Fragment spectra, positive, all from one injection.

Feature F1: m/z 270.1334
121.065	100	C8H9O+
122.068	9
132.066	16	C5H10NO3+
137.046	7
153.041	5
252.123	97	C13H18NO4+ loss of H2O
253.127	13
270.133	14	C13H20NO5+ precursor
Result: Ion C13H20NO5+, likely [M+H]+ of C13H19NO5; structure open. It comes off at 24 s.

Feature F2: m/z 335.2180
84.081	63	C5H10N+
86.097	24	C5H12N+
154.123	22	C9H16NO+
164.107	20	C10H14NO+
173.129	21	C8H17N2O2+
220.119	52	C9H18NO5+
251.176	100	C14H23N2O2+ loss of CH8O4
281.186	19	C15H25N2O3+ loss of 3 H2O
317.207	18	C15H29N2O5+ loss of H2O
335.218	17	C15H31N2O6+ precursor
Result: Ion C15H31N2O6+, likely [M+H]+ of C15H30N2O6; structure open. It comes off at 29 s.
Chance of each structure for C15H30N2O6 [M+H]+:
- CCCC(=O)NCCCCCNCC(=O)C(O)C(O)C(O)CO (in silico) (11%)
- none of these (89%)

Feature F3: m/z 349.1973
72.081	20	C4H10N+
150.092	48	C9H12NO+
152.107	14	C9H14NO+
168.102	12	C9H14NO2+
186.113	34	C9H16NO3+
249.160	11	C14H21N2O2+
295.165	100	C15H23N2O4+ loss of 3 H2O
296.169	18
313.176	12	C15H25N2O5+ loss of 2 H2O
331.186	10	C15H27N2O6+ loss of H2O
Result: Ion C15H29N2O7+, likely [M+H]+ of C15H28N2O7; structure open. It comes off at 33 s.

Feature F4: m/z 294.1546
84.081	33	C5H10N+
86.097	40	C5H12N+
120.081	47	C8H10N+
132.102	32	C6H14NO2+
144.102	13	C7H14NO2+
210.113	15	C11H16NO3+ loss of CH8O4
230.139	60	C11H20NO4+ loss of CH2O2 + H2O
248.150	14	C11H22NO5+ loss of CH2O2
258.134	49	C12H20NO5+ loss of 2 H2O
276.144	100	C12H22NO6+ loss of H2O
Result: Ion C12H24NO7+, likely [M+H]+ of C12H23NO7; structure open. Class: Carboxylic acids and derivatives. It comes off at 34 s.
Chance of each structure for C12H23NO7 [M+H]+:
- CC(C)CC(NC(C=O)C(O)C(O)C(O)CO)C(=O)O (7%)
- CC(C)CC(NCC(=O)C(O)C(O)C(O)CO)C(=O)O (6%)
- none of these (87%)

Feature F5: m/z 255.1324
84.081	24	C5H10N+
126.055	17	C6H8NO2+
140.071	22	C7H10NO2+
142.048	38	C4H9NNaO3+
192.066	21
195.150	15
210.113	12
211.106	20	C8H16N2NaO3+ loss of C2H4O
238.071	14
255.133	100	C10H20N2NaO4+ precursor
Result: Ion C10H20N2NaO4+, likely [M+Na]+ of C10H20N2O4; structure open. Class: Carboxylic acids and derivatives. It comes off at 35 s.

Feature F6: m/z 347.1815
86.097	15	C5H12N+
105.070	38	C8H9+
116.071	14	C5H10NO2+
150.092	34	C9H12NO+
168.102	15	C9H14NO2+
186.113	100	C9H16NO3+
201.124	21	C9H17N2O3+
293.150	50	C15H21N2O4+ loss of 3 H2O
311.160	30	C15H23N2O5+ loss of 2 H2O
329.171	24	C15H25N2O6+ loss of H2O
Result: Ion C15H27N2O7+, likely [M+H]+ of C15H26N2O7; structure open. It comes off at 40 s.

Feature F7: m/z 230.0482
70.065	100	C4H8N+
71.069	6
86.097	9
98.060	4
123.044	4
126.055	12	C6H8NO2+
140.071	5	C7H10NO2+ loss of C2H2O2S
184.043	36	C8H10NO2S+ loss of CH2O2
212.092	5
230.048	31	C9H12NO4S+ precursor
Result: Ion C9H12NO4S+, likely [M+H]+ of C9H11NO4S; structure open. Class: Carboxylic acids and derivatives. It comes off at 41 s.
Chance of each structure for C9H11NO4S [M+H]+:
- CC1=C(C)C(=O)N(C(CS)C(=O)O)C1=O (in silico) (7%)
- CC1=C(O)C(=O)C2(C)SCC(C(=O)O)N12 (5%)
- none of these (88%)

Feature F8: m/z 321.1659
81.034	10	C5H5O+
86.097	14	C5H12N+
108.044	16	C6H6NO+
125.023	10	C6H5O3+
143.118	10	C7H15N2O+
153.066	13	C7H9N2O2+
221.128	66	C12H17N2O2+
222.132	11
267.134	100	C13H19N2O4+ loss of 3 H2O
268.137	14
Result: Composition C13H25N2O7+; not identified further. It comes off at 42 s.

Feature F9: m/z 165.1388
84.081	13	C5H10N+ loss of C5H7N
84.960	11
120.081	20	C8H10N+ loss of C2H7N
148.112	100	C10H14N+ loss of NH3
149.116	12
165.139	5	C10H17N2+ precursor
Result: Composition C10H17N2+; not identified further. It comes off at 48 s.
Chance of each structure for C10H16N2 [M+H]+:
- 2-(1-methylpyrrol-2-yl)piperidine, Cn1cccc1C1CCCCN1 (14%)
- none of these (86%)

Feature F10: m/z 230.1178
70.065	3	C4H8N+
86.097	17
87.100	2
97.065	1	C6H9O+
116.071	18	C5H10NO2+
117.074	2
184.133	1
215.094	9	C13H13NO2+•
216.098	1
230.118	100	C14H16NO2+ precursor
Result: Ion C14H16NO2+, likely [M+H]+ of C14H15NO2; structure open. It comes off at 50 s.
Chance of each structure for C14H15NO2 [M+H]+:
- 5-methoxy-2,3,4,10-tetrahydro-1H-acridin-9-one, COc1cccc2c(=O)c3c([nH]c12)CCCC3 (11%)
- 6-methoxy-2,4-dimethyl-2,3-dihydrofuro[3,2-c]quinoline, COc1cccc2c3c(c(C)nc12)CC(C)O3 (6%)
- none of these (83%)

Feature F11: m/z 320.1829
86.097	18	C5H12N+
108.045	18	C6H6NO+
116.071	26	C5H10NO2+
132.102	15	C6H14NO2+
143.082	27	C6H11N2O2+
161.092	21	C6H13N2O3+
189.087	21	C7H13N2O4+
221.128	30	C12H17N2O2+ loss of CH9NO4
265.192	13
267.134	100	C13H19N2O4+ loss of 2 H2O + NH3
Result: Ion C13H26N3O6+, likely [M+H]+ of C13H25N3O6; structure open. Class: Carboxylic acids and derivatives. It comes off at 51 s.
Chance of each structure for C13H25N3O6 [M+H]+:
- Ser-Thr-Ile, CCC(C)C(NC(=O)C(NC(=O)C(N)CO)C(C)O)C(=O)O (7%)
- Ser-Thr-Leu, CC(C)CC(NC(=O)C(NC(=O)C(N)CO)C(C)O)C(=O)O (6%)
- none of these (87%)

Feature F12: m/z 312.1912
70.065	78	C4H8N+
116.071	31	C5H10NO2+
169.134	100	C9H17N2O+
197.068	14	C9H11NO4+•
197.129	46	C10H17N2O2+
211.108	20	C10H15N2O3+
248.129	15	C14H18NO3+ loss of CH8N2O
276.123	20
294.133	22
312.194	39	C15H26N3O4+ precursor
Result: Ion C15H26N3O4+, likely [M+H]+ of C15H25N3O4; structure open. It comes off at 54 s.
Chance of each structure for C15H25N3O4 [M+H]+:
- Pro-Val-Pro, CC(C)C(NC(=O)C1CCCN1)C(=O)N1CCCC1C(=O)O (15%)
- Val-pro-pro, CC(C)C(N)C(=O)N1CCCC1C(=O)N1CCCC1C(=O)O (12%)
- none of these (73%)

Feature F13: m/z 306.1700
60.081	3	C3H10N+
72.081	42	C4H10N+
73.084	3
81.034	4	C5H5O+
98.096	3	C6H12N+
123.044	12	C7H7O2+
264.873	3
288.159	10	C17H22NO3+ loss of H2O
289.162	3
306.170	100	C17H24NO4+ precursor
Result: Best ion formula, uncertain: C17H24NO4+. It comes off at 57 s.

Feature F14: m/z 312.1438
70.065	45	C4H8N+
91.054	22	C7H7+
120.081	30	C8H10N+
145.073	36
169.134	31
197.067	25
197.129	26
248.128	82	C14H18NO3+ loss of CH2O2 + H2O
276.123	89	C15H18NO4+ loss of 2 H2O
294.134	100	C15H20NO5+ loss of H2O
Result: Ion C15H22NO6+, likely [M+H]+ of C15H21NO6; structure open. It comes off at 57 s.

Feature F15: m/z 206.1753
76.076	26
84.960	24
97.101	17	C7H13+
107.086	28	C8H11+ loss of C2H13NO3
125.096	49	C8H13O+ loss of C2H11NO2
143.107	100	C8H15O2+ loss of C2H9NO
146.060	20
161.060	22
189.112	14
190.087	14
Result: Composition C10H24NO3+; not identified further. It comes off at 58 s.

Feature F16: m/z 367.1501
120.081	40	C8H10N+
130.066	24	C9H8N+
144.081	28	C10H10N+
146.060	34	C9H8NO+
156.081	29	C11H10N+
188.071	100	C11H10NO2+
229.097	100	C13H13N2O2+
276.123	26	C15H18NO4+ loss of C2H5NO3
332.113	39	C17H18NO6+ loss of H2O + NH3
349.140	47	C17H21N2O6+ loss of H2O
Result: Ion C17H23N2O7+, likely [M+H]+ of C17H22N2O7; structure open. It comes off at 58 s.
Chance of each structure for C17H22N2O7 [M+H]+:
- 1-beta-D-Glucopyranosyl-L-tryptophan, NC(Cc1cn(C2OC(CO)C(O)C(O)C2O)c2ccccc12)C(=O)O (9%)
- Tryptophan 2-C-mannoside, NC(Cc1c(C2OC(CO)C(O)C(O)C2O)[nH]c2ccccc12)C(=O)O (6%)
- none of these (85%)

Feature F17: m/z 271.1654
81.034	6	C5H5O+
116.071	13	C5H10NO2+
129.102	4	C6H13N2O+
192.911	5
205.134	6	C12H17N2O+ loss of CH6O3
223.144	6	C12H19N2O2+ loss of CH4O2
235.144	18	C13H19N2O2+ loss of 2 H2O
248.901	5
253.154	11	C13H21N2O3+ loss of H2O
271.165	100	C13H23N2O4+ precursor
Result: Best ion formula, uncertain: C13H23N2O4+. It comes off at 60 s.

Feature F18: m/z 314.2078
70.065	15	C4H8N+
72.081	66	C4H10N+
116.071	100	C5H10NO2+
148.112	100	C10H14N+
149.060	34	C9H9O2+
171.149	47	C9H19N2O+
189.139	6	C12H17N2+
199.145	19	C10H19N2O2+
279.170	11	C15H23N2O3+ loss of H2O + NH3
297.181	8	C15H25N2O4+ loss of NH3
Result: Ion C15H28N3O4+, likely [M+H]+ of C15H27N3O4; structure open. It comes off at 63 s.
Chance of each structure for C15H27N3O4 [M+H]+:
- Val-Val-Pro, CC(C)C(N)C(=O)NC(C(=O)N1CCCC1C(=O)O)C(C)C (49%)
- none of these (51%)

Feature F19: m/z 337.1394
129.102	51	C6H13N2O+
130.065	31	C9H8N+
136.076	26	C8H10NO+
146.060	46	C9H8NO+
156.081	34	C11H10N+
188.056	33	C7H10NO5+
188.071	100	C11H10NO2+
229.097	73	C13H13N2O2+
302.102	45	C16H16NO5+ loss of H2O + NH3
319.129	26	C16H19N2O5+ loss of H2O
Result: Ion C16H21N2O6+, likely [M+H]+ of C16H20N2O6; structure open. It comes off at 70 s.

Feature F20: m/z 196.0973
73.029	10
89.060	7	C4H9O2+
91.054	7	C7H7+
125.060	6	C7H9O2+ loss of C3H5NO
137.060	100	C8H9O2+ loss of C2H5NO
138.063	9
151.039	12	C8H7O3+ loss of C2H7N
154.087	16	C8H12NO2+ loss of C2H2O
179.071	6	C10H11O3+ loss of NH3
196.098	14	C10H14NO3+ precursor
Result: Formula C10H13NO3, ion [M+H]+. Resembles N-Acetyldopamine (c1(CCNC(C)=O)ccc(O)c(O)c1) but not peak for peak; possibly an isomer. It comes off at 72 s.

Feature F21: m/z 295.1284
81.034	19	C5H5O+
86.097	85	C5H12N+
120.081	13	C8H10N+
128.071	7	C6H10NO2+
232.923	8
261.087	10	C13H13N2O4+ loss of CH6O
262.095	9
277.118	100	C14H17N2O4+ loss of H2O
278.122	12
295.129	19	C14H19N2O5+ precursor
Result: Ion C14H19N2O5+, likely [M+H]+ of C14H18N2O5; structure open. It comes off at 73 s.

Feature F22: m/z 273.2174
84.081	40	C5H10N+
86.097	100	C5H12N+
87.100	6
98.097	14	C6H12N+
103.123	13	C5H15N2+
142.087	45	C7H12NO2+
159.113	14	C7H15N2O2+
255.207	5	C14H27N2O2+ loss of H2O
256.191	7	C14H26NO3+ loss of NH3
273.217	26	C14H29N2O3+ precursor
Result: Ion C14H29N2O3+, likely [M+H]+ of C14H28N2O3; structure open. It comes off at 80 s.

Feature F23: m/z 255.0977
70.065	52	C4H8N+
89.060	16	C4H9O2+
112.076	15	C6H10NO+
116.071	38	C5H10NO2+
120.081	54	C8H10N+
147.092	41	C9H11N2+
148.076	32	C9H10NO+
164.071	100	C9H10NO2+ loss of C2H5NO3
191.082	92	C10H11N2O2+ loss of CH2O2 + H2O
255.098	23	C11H15N2O5+ precursor
Result: Composition C11H15N2O5+; not identified further. It comes off at 83 s.

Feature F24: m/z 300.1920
70.065	13	C4H8N+
86.097	30	C5H12N+
116.071	100	C5H10NO2+
117.074	4
157.134	45	C8H17N2O+
158.137	4
185.129	10	C9H17N2O2+
Result: Ion C14H26N3O4+, likely [M+H]+ of C14H25N3O4; structure open. It comes off at 89 s.
Chance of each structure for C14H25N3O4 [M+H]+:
- Ala-Ile-Pro, CCC(C)C(NC(=O)C(C)N)C(=O)N1CCCC1C(=O)O (11%)
- Ala-Leu-Pro, CC(C)CC(NC(=O)C(C)N)C(=O)N1CCCC1C(=O)O (9%)
- none of these (80%)

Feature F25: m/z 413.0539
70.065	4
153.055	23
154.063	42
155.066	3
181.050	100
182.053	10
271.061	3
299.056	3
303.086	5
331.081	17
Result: Not annotated. It comes off at 92 s.

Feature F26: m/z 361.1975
116.071	20	C5H10NO2+
163.075	15	C10H11O2+
164.107	23	C10H14NO+
182.118	11	C10H16NO2+
200.129	100	C10H18NO3+
218.139	10	C10H20NO4+
229.155	10	C11H21N2O3+
307.165	48	C16H23N2O4+ loss of 3 H2O
325.176	42	C16H25N2O5+ loss of 2 H2O
343.187	25	C16H27N2O6+ loss of H2O
Result: Ion C16H29N2O7+, likely [M+H]+ of C16H28N2O7; structure open. Class: Carboxylic acids and derivatives. It comes off at 105 s.

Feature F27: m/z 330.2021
70.065	18	C4H8N+
86.097	18	C5H12N+
101.071	11	C4H9N2O+
116.071	100	C5H10NO2+
149.060	98	C9H9O2+
187.144	80	C9H19N2O2+
188.148	9
215.139	20	C10H19N2O3+
266.873	7
308.901	8
Result: Ion C15H28N3O5+, likely [M+H]+ of C15H27N3O5; structure open. It comes off at 111 s.
Chance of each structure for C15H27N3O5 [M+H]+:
- Thr-Ile-Pro, CCC(C)C(NC(=O)C(N)C(C)O)C(=O)N1CCCC1C(=O)O (8%)
- Thr-Leu-Pro, CC(C)CC(NC(=O)C(N)C(C)O)C(=O)N1CCCC1C(=O)O (4%)
- none of these (88%)

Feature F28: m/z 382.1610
60.045	70	C2H6NO+
120.081	20	C8H10N+
136.076	57	C8H10NO+
165.055	30	C9H9O3+
166.087	20	C9H12NO2+
171.077	24	C7H11N2O3+
182.081	100	C9H12NO3+
217.082	23	C8H13N2O5+
223.108	20	C11H15N2O3+
269.113	52	C12H17N2O5+
Result: Ion C17H24N3O7+, likely [M+H]+ of C17H23N3O7; structure open. It comes off at 111 s.
Chance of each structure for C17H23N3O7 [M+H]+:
- CC(=O)NC(C)C(=O)NC(CO)C(=O)NC(Cc1ccc(O)cc1)C(=O)O (in silico) (24%)
- none of these (76%)

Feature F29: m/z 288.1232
88.076	10	C4H10NO+
130.050	5	C5H8NO3+
130.087	10	C6H12NO2+
208.883	5
226.894	4
258.076	5	C14H12NO4+ loss of C2H6
264.873	4
273.100	17	C15H15NO4+•
274.103	3
288.123	100	C16H18NO4+ precursor
Result: Composition C16H18NO4+; not identified further. It comes off at 113 s.
Chance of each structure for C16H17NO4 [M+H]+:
- 1,2,5,8-tetramethoxy-9H-carbazole, COc1ccc2c([nH]c3c(OC)ccc(OC)c32)c1OC (6%)
- COc1c(O)ccc2c3c(c(=O)n(C)c12)C=CC(C)(C)O3 (4%)
- 7,8-dimethoxy-2,2-dimethyl-6H-pyrano[3,2-c]quinolin-5-one, COc1ccc2c3c(c(=O)[nH]c2c1OC)C=CC(C)(C)O3 (4%)
- none of these (86%)

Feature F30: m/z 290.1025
108.045	15	C6H6NO+
109.052	5	C6H7NO+•
126.055	7	C6H8NO2+
143.118	5
165.055	9	C9H9O3+
205.097	5
230.081	12	C13H12NO3+ loss of C2H4O2
272.092	42	C15H14NO4+ loss of H2O
273.095	8
290.102	100	C15H16NO5+ precursor
Result: Composition C15H16NO5+; not identified further. It comes off at 120 s.

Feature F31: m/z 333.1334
137.060	93	C8H9O2+
138.063	8
143.118	4
149.060	11
167.070	100	C9H11O3+
168.074	9
Result: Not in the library, but it fragments like Epiafzelechin Trimethyl Ether (COc1ccc(C2Oc3cc(OC)cc(OC)c3CC2O)cc1) offset by +15.9949 = +O. (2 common, 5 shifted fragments) Ion C18H21O6+, neutral C18H20O6. Treat the relationship as a lead only. It comes off at 120 s.

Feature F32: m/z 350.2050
70.065	5	C4H8N+
72.081	5	C4H10N+
84.081	10	C5H10N+
86.097	5	C5H12N+
138.053	43	C5H9NNaO2+
204.139	4	C13H18NO+
222.149	6	C13H20NO2+
253.152	52	C11H22N2NaO3+ loss of C5H7NO
254.156	5
350.205	100	C16H29N3NaO4+ precursor
Result: Ion C16H29N3NaO4+, likely [M+Na]+ of C16H29N3O4; structure open. It comes off at 121 s.
Chance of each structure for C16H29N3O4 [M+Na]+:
- Val-Leu-Pro, CC(C)CC(NC(=O)C(N)C(C)C)C(=O)N1CCCC1C(=O)O (22%)
- Val-Ile-Pro, CCC(C)C(NC(=O)C(N)C(C)C)C(=O)N1CCCC1C(=O)O (14%)
- none of these (64%)

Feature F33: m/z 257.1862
98.097	100	C6H12N+
99.100	6
140.144	4
241.107	3
257.186	43	C13H25N2O3+ precursor
Result: Ion C13H25N2O3+, likely [M+H]+ of C13H24N2O3; structure open. It comes off at 122 s.

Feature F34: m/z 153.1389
80.050	27	C5H6N+ loss of C4H11N
84.081	9	C5H10N+ loss of C4H7N
86.097	39	C5H12N+ loss of C4H5N
93.070	6	C7H9+ loss of C2H8N2
95.049	6
113.964	10
130.017	4
136.112	100	C9H14N+ loss of NH3
137.116	11
153.139	13	C9H17N2+ precursor
Result: Composition C9H17N2+; not identified further. May be an in-source fragment. It comes off at 133 s.

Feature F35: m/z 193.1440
57.034	5	C3H5O+
58.066	7
59.050	100	C3H7O+
97.065	9	C6H9O+ loss of C3H12O3
98.068	12
107.960	9
109.959	5
135.044	18
142.095	17
170.973	5
Result: Ion C9H21O4+, likely [M+H]+ of C9H20O4; structure open. It comes off at 133 s.
Chance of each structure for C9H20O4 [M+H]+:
- 2-[2-(2-hydroxypropoxy)propoxy]propan-1-ol, CC(O)COC(C)COC(C)CO (34%)
- 3-[3-(3-hydroxypropoxy)propoxy]propan-1-ol, OCCCOCCCOCCCO (28%)
- 1-[2-(2-hydroxypropoxy)propoxy]propan-2-ol, CC(O)COCC(C)OCC(C)O (5%)
- none of these (33%)

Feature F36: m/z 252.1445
69.070	26	C5H9+
86.060	75
107.049	47	C7H7O+
125.060	40	C7H9O2+
130.032	29
143.070	76	C7H11O3+
161.081	21	C7H13O4+ loss of C3H9NO2
217.107	100	C10H17O5+ loss of H2O + NH3
234.149	16
235.096	36
Result: Composition C10H22NO6+; not identified further. It comes off at 133 s.

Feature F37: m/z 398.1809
70.065	7
72.081	4
84.081	5
86.097	18
104.107	39
167.070	100	C9H11O3+
168.074	12
184.074	28	C9H12O4+•
191.070	4
345.133	6	C19H21O6+ loss of 2 H2O + NH3
Result: Composition C19H28NO8+; not identified further. It comes off at 134 s.

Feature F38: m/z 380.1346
139.039	71	C7H7O3+
140.043	6
163.039	46	C9H7O3+
165.055	22	C9H9O3+
175.039	7	C10H7O3+
181.050	100	C9H9O4+
182.053	11
191.071	6	C11H11O3+
217.050	8	C12H9O4+
235.060	14	C12H11O5+
Result: Ion C18H22NO8+, likely [M+NH4]+ of C18H18O8; structure open. It comes off at 141 s.

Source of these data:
Organism: Homo sapiens
Mass spectrometer: Q Exactive
Study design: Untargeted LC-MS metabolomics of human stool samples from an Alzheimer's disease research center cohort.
Material: stool
Data set: U19 Stanford ADRC Samples
Keywords: metabolomics, stool samples
